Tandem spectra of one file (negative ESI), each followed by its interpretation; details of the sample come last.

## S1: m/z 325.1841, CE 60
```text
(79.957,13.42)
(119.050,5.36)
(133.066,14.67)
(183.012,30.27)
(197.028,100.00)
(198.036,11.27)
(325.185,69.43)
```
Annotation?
Likely formula C18H30O3S ([M-H]-, ion C18H29O3S-). Elutes at 10.3 min.
Chance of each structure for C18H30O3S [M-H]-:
0.13 4-dodecan-3-ylbenzenesulfonic acid, CCCCCCCCCC(CC)c1ccc(S(=O)(=O)O)cc1
0.87 not listed
Peaks:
119.050 C8H7O-
133.066 C9H9O- (loss of C9H20O2S)
183.012 C8H7O3S- (loss of C10H22)
197.028 C9H9O3S- (loss of C9H20)
198.036 C9H10O3S-•
325.185 C18H29O3S- precursor

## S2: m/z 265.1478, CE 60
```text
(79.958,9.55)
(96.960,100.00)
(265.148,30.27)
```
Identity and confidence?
Dodecyl sulfate, CCCCCCCCCCCCOS(=O)(=O)O or a close isomer (C12H26O4S, [M-H]-). Class: Organic sulfuric acids and derivatives. Elutes at 10.3 min.
Chance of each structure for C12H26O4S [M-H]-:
0.91 Dodecyl sulfate, CCCCCCCCCCCCOS(=O)(=O)O
0.09 not listed
Peaks:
96.960 HO4S- (loss of C12H24)
265.148 C12H25O4S- precursor

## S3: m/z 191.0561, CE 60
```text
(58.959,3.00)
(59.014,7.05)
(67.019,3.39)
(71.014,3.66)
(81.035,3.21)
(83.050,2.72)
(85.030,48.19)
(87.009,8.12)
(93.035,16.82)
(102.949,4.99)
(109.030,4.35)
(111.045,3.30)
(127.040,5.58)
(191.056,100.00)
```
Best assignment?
Neutral formula C7H12O6 ([M-H]-); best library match Quinic acid, SMILES C1(O)CC(O)(C(=O)O)CC(O)C1O. Elutes at 10.3 min.
Peaks:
59.014 C2H3O2- acetate or sugar cross-ring ion
67.019 C4H3O- (loss of C3H8O5)
71.014 C3H3O2- (loss of C4H8O4)
81.035 C5H5O- (loss of C2H6O5)
83.050 C5H7O- (loss of C2H4O5)
85.030 C4H5O2- (loss of C3H6O4)
87.009 C3H3O3- (loss of C4H8O3)
93.035 C6H5O- (loss of CH6O5)
109.030 C6H5O2- (loss of CH6O4)
111.045 C6H7O2- (loss of CH4O4)
127.040 C6H7O3- (loss of CH2O2 + H2O)
191.056 C7H11O6- precursor

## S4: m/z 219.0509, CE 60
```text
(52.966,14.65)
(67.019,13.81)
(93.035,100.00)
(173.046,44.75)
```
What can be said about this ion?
Ion formula C8H11O7-; adduct and structure open. Elutes at 10.3 min.
Peaks:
67.019 C4H3O- (loss of C4H8O6)
93.035 C6H5O- (loss of C2H6O6)
173.046 C7H9O5- (loss of CH2O2)

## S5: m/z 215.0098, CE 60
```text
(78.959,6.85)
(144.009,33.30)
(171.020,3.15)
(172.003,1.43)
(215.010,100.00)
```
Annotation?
Likely formula C10H4N2O4 ([M-H]-, ion C10H3N2O4-). Elutes at 10.4 min.
Chance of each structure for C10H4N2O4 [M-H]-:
0.49 pyrrolo[3,4-f]isoindole-1,3,5,7-tetrone, O=c1[nH]c(=O)c2cc3c(=O)[nH]c(=O)c3cc12
0.11 pyrrolo[3,4-e]isoindole-1,3,6,8-tetrone, O=c1[nH]c(=O)c2c1ccc1c(=O)[nH]c(=O)c12
0.04 3,5-diiminofuro[3,4-f][2]benzofuran-1,7-dione, N=c1oc(=O)c2cc3c(=O)oc(=N)c3cc12
0.36 not listed

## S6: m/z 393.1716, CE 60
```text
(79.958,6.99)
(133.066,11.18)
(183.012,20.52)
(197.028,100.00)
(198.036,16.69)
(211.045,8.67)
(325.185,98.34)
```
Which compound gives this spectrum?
Likely formula C18H30O3S ([M-H+HCOONa]-, ion C19H30NaO5S-). Another ion of the same compound would help confirm this. Elutes at 10.4 min.
Peaks:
133.066 C9H9O-
183.012 C8H7O3S-
197.028 C9H9O3S- (loss of C10H21NaO2)
198.036 C9H10O3S-•
211.045 C10H11O3S- (loss of C9H19NaO2)
325.185 C18H29O3S- (loss of CHNaO2)

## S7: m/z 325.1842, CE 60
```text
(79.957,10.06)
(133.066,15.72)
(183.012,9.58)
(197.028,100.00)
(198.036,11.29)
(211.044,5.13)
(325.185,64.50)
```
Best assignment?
Ion formula C18H29O3S-; adduct and structure open. Elutes at 10.4 min.
Peaks:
133.066 C9H9O- (loss of C9H20O2S)
183.012 C8H7O3S- (loss of C10H22)
197.028 C9H9O3S- (loss of C9H20)
198.036 C9H10O3S-•
211.044 C10H11O3S- (loss of C8H18)
325.185 C18H29O3S- precursor

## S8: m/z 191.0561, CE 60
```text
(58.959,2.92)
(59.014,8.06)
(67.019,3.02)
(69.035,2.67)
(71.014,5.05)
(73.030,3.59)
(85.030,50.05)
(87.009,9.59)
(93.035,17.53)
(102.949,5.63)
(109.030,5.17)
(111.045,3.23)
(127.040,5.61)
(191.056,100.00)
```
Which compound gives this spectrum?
Neutral formula C7H12O6 ([M-H]-); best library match Quinic acid, SMILES OC1CC(O)(C(=O)O)CC(O)C1O. Elutes at 10.5 min.
Peaks:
59.014 C2H3O2- acetate or sugar cross-ring ion
67.019 C4H3O- (loss of C3H8O5)
69.035 C4H5O- (loss of C3H6O5)
71.014 C3H3O2- (loss of C4H8O4)
73.030 C3H5O2- (loss of C4H6O4)
85.030 C4H5O2- (loss of C3H6O4)
87.009 C3H3O3- (loss of C4H8O3)
93.035 C6H5O- (loss of CH6O5)
109.030 C6H5O2- (loss of CH6O4)
111.045 C6H7O2- (loss of CH4O4)
127.040 C6H7O3- (loss of CH2O2 + H2O)
191.056 C7H11O6- precursor

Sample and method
Acquired on: Thermo Q Exactive Orbitrap
Study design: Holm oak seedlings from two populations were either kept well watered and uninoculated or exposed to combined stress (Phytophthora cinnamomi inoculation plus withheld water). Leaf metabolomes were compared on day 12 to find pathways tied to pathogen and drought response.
Material: salicylic acid, abscisic acid, jasmonic acid, hydroxytyrosol mix
Run type: standard
Method: negative mode
This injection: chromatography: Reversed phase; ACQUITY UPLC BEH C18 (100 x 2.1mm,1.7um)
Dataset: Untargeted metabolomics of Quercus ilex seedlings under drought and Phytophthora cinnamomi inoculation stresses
